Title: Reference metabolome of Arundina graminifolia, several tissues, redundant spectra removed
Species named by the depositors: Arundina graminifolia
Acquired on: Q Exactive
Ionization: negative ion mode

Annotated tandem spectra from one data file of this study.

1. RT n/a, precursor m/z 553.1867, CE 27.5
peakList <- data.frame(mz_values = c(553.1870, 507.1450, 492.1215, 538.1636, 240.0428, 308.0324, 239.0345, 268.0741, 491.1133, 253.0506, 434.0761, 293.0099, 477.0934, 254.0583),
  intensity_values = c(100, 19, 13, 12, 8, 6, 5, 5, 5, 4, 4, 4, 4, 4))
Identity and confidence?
Composition C33H29O8-; not identified further. Estimated probability 0.90.
Assigned peaks: 553.1870 precursor | 538.1636 C32H26O8-• | 507.1450 C31H23O7- | 492.1215 C30H20O7-• | 268.0741 C16H12O4-• | 254.0583 C15H10O4-• | 253.0506 C15H9O4- | 240.0428 C14H8O4-•

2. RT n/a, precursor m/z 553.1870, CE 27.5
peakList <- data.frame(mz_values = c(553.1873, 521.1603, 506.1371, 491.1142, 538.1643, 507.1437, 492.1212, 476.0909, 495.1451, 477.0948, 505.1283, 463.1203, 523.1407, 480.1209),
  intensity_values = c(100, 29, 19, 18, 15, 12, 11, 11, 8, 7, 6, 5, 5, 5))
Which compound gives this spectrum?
Likely formula C33H30O8 ([M-H]-, ion C33H29O8-). Estimated probability 0.99.
Assigned peaks: 553.1873 precursor | 538.1643 C32H26O8-• | 523.1407 C31H23O8- | 521.1603 C32H25O7- | 506.1371 C31H22O7-• | 495.1451 C30H23O7- | 492.1212 C30H20O7-• | 491.1142 C30H19O7- | 463.1203 C29H19O6-

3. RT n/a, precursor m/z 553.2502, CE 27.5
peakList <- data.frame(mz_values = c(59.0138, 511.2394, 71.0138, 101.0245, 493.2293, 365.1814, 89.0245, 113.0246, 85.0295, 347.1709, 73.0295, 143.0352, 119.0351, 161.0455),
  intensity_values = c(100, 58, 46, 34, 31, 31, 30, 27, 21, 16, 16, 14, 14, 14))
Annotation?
Composition C24H41O14-; not identified further. Estimated probability 0.99.
Assigned peaks: 511.2394 C22H39O13- | 493.2293 C22H37O12- | 347.1709 C16H27O8- | 161.0455 C6H9O5- | 143.0352 C6H7O4- | 119.0351 C4H7O4- | 113.0246 C5H5O3- | 101.0245 C4H5O3- | 89.0245 C3H5O3- | 85.0295 C4H5O2- | 73.0295 C3H5O2- | 71.0138 C3H3O2- | 59.0138 C2H3O2-

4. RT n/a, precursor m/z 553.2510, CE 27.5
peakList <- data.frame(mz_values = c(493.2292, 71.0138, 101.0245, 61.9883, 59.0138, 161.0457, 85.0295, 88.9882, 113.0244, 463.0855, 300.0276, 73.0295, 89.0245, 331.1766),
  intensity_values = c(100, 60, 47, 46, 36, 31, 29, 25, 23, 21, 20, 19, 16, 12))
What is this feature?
Composition C24H41O14-; not identified further. Estimated probability 1.00.
Assigned peaks: 493.2292 C22H37O12- | 331.1766 C16H27O7- | 300.0276 C15H8O7-• | 161.0457 C6H9O5- | 113.0244 C5H5O3- | 101.0245 C4H5O3- | 89.0245 C3H5O3- | 88.9882 C2HO4- | 85.0295 C4H5O2- | 73.0295 C3H5O2- | 71.0138 C3H3O2- | 59.0138 C2H3O2-

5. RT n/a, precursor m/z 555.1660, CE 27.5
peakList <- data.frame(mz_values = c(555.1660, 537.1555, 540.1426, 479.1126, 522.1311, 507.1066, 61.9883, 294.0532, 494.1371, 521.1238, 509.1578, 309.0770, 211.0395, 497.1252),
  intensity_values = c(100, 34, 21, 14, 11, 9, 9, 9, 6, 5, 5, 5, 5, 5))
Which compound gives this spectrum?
Composition C32H27O9-; not identified further. Estimated probability 0.91.
Assigned peaks: 555.1660 precursor | 540.1426 C31H24O9-• | 537.1555 C32H25O8- | 497.1252 C29H21O8- | 494.1371 C30H22O7-• | 309.0770 C18H13O5- | 294.0532 C17H10O5-•

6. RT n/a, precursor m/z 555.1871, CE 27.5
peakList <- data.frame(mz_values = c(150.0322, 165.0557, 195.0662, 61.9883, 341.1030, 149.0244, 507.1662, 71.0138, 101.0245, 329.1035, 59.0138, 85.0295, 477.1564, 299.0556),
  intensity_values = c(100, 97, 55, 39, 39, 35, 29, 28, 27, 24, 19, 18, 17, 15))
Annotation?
Composition C29H31O11-; not identified further. Estimated probability 1.00.
Assigned peaks: 507.1662 C28H27O9- | 477.1564 C27H25O8- | 341.1030 C19H17O6- | 329.1035 C18H17O6- | 195.0662 C10H11O4- | 165.0557 C9H9O3- | 150.0322 C8H6O3-• | 149.0244 C8H5O3- | 101.0245 C4H5O3- | 85.0295 C4H5O2- | 71.0138 C3H3O2- | 59.0138 C2H3O2-

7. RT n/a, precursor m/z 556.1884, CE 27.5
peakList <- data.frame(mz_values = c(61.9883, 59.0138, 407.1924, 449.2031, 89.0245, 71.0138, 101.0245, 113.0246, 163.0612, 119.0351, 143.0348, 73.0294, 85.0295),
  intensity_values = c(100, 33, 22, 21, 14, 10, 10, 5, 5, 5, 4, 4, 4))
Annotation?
Formula only (level 4): ion C21H34NO16-; adduct uncertain.
Assigned peaks: 449.2031 C20H33O11- | 407.1924 C18H31O10- | 163.0612 C6H11O5- | 143.0348 C6H7O4- | 119.0351 C4H7O4- | 113.0246 C5H5O3- | 101.0245 C4H5O3- | 89.0245 C3H5O3- | 73.0294 C3H5O2- | 71.0138 C3H3O2- | 59.0138 C2H3O2-

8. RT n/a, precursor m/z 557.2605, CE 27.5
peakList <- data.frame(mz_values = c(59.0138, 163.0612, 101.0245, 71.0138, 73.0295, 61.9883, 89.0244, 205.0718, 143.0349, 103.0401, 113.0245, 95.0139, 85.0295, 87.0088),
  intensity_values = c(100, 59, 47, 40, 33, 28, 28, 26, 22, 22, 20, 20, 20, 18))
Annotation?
Composition C27H41O12-; not identified further. Estimated probability 0.98.
Assigned peaks: 205.0718 C8H13O6- | 163.0612 C6H11O5- | 143.0349 C6H7O4- | 113.0245 C5H5O3- | 103.0401 C4H7O3- | 101.0245 C4H5O3- | 95.0139 C5H3O2- | 89.0244 C3H5O3- | 87.0088 C3H3O3- | 85.0295 C4H5O2- | 73.0295 C3H5O2- | 71.0138 C3H3O2- | 59.0138 C2H3O2-

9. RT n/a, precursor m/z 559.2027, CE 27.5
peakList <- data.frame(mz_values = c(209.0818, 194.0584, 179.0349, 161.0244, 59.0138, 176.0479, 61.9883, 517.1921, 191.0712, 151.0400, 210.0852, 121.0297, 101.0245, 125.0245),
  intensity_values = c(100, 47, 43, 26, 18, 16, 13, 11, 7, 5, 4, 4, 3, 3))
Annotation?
Level 3: related to the [M-H]- ion of 3-[4-(beta-D-Glucopyranosyloxy)-3,5-dimethoxyphenyl]-2-propen-1-yl beta-D-glucopyranoside, COc1cc(C=CCOC2OC(CO)C(O)C(O)C2O)cc(OC)c1OC1OC(CO)C(O)C(O)C1O, with +C2H2 (+26.0157 Da). (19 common, 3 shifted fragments) Ion C25H35O14-, neutral C25H36O14. The formula is firmer than the structure.
Assigned peaks: 209.0818 C11H13O4- | 194.0584 C10H10O4-• | 191.0712 C11H11O3- | 179.0349 C9H7O4- | 176.0479 C10H8O3-• | 161.0244 C9H5O3- | 151.0400 C8H7O3- | 125.0245 C6H5O3- | 121.0297 C7H5O2- | 101.0245 C4H5O3- | 59.0138 C2H3O2-

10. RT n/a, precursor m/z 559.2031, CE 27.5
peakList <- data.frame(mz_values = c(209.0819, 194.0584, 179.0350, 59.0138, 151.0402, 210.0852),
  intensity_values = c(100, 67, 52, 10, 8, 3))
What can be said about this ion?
Likely formula C25H36O14 ([M-H]-, ion C25H35O14-). Estimated probability 0.99.
Assigned peaks: 209.0819 C11H13O4- | 194.0584 C10H10O4-• | 179.0350 C9H7O4- | 151.0402 C8H7O3- | 59.0138 C2H3O2-

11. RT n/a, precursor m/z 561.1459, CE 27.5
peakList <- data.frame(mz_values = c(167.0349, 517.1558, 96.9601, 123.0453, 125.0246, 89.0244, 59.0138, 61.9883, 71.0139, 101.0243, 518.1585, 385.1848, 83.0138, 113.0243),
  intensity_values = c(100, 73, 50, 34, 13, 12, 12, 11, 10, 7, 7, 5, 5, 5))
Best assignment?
Composition C23H29O16-; not identified further. Estimated probability 0.99.
Assigned peaks: 167.0349 C8H7O4- | 125.0246 C6H5O3- | 123.0453 C7H7O2- | 113.0243 C5H5O3- | 101.0243 C4H5O3- | 89.0244 C3H5O3- | 83.0138 C4H3O2- | 71.0139 C3H3O2- | 59.0138 C2H3O2-

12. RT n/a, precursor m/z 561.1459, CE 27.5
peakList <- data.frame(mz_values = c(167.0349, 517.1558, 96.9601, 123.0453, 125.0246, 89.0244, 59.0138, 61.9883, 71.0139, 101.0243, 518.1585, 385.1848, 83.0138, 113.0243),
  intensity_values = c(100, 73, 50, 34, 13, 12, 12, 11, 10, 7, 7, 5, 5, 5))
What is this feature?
Composition C23H29O16-; not identified further. Estimated probability 0.99.
Assigned peaks: 167.0349 C8H7O4- | 125.0246 C6H5O3- | 123.0453 C7H7O2- | 113.0243 C5H5O3- | 101.0243 C4H5O3- | 89.0244 C3H5O3- | 83.0138 C4H3O2- | 71.0139 C3H3O2- | 59.0138 C2H3O2-
